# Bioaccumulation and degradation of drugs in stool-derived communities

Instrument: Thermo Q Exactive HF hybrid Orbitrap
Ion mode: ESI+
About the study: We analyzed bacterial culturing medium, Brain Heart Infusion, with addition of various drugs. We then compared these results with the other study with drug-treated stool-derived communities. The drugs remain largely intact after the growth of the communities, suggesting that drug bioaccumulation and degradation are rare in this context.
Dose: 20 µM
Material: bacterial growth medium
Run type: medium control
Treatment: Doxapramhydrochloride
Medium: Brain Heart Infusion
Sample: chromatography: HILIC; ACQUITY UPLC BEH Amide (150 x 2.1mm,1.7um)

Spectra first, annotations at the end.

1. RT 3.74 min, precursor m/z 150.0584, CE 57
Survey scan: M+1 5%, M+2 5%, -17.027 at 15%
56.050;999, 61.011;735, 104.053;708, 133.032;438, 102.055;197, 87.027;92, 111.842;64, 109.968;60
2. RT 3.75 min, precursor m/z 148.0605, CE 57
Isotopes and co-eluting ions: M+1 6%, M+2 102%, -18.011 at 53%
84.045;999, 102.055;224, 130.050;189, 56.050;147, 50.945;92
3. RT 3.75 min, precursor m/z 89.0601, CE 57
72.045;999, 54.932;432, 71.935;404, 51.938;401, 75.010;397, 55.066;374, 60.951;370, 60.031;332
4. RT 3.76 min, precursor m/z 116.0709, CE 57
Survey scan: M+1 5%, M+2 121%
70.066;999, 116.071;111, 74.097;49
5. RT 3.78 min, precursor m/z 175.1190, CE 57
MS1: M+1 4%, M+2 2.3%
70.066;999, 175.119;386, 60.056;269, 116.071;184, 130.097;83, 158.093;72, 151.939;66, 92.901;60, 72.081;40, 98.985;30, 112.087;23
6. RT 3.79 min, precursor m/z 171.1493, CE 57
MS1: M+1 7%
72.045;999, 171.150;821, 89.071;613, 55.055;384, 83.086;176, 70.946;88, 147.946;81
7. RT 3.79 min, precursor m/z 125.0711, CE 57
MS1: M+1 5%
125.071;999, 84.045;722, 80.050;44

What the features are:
1 (150.0584): [M+H]+, C5H11NO2S, NC(CCSC)C(=O)O, Methionine [level 2]
2 (148.0605): Fragment formulas: 130.050 C5H8NO3+, 102.055 C4H8NO2+, 84.045 C4H6NO+. [M+H]+ of C5H9NO4: glutamic acid, NC(CCC(=O)O)C(=O)O. Likely class: Carboxylic acids and derivatives. Estimated probability 0.93.
Chance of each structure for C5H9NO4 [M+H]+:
glutamic acid, NC(CCC(=O)O)C(=O)O (0.93)
something else (0.07)
3 (89.0601): Unassigned.
4 (116.0709): Ion formula C5H10NO2+; adduct and structure open. Likely class: Carboxylic acids and derivatives. May be an in-source fragment.
5 (175.1190): Level 2: Arginine | C6H14N4O2 | [M+H]+ | N=C(N)NCCCC(N)C(=O)O
6 (171.1493): Ion C9H19N2O+, likely [M+H]+ of C9H18N2O; structure open.
Chance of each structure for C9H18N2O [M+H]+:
3-Cyclohexyl-1,1-dimethylurea, CN(C)C(=O)NC1CCCCC1 (0.44)
something else (0.56)
7 (125.0711): Ion formula C6H9N2O+; adduct and structure open. Estimated probability 0.96.
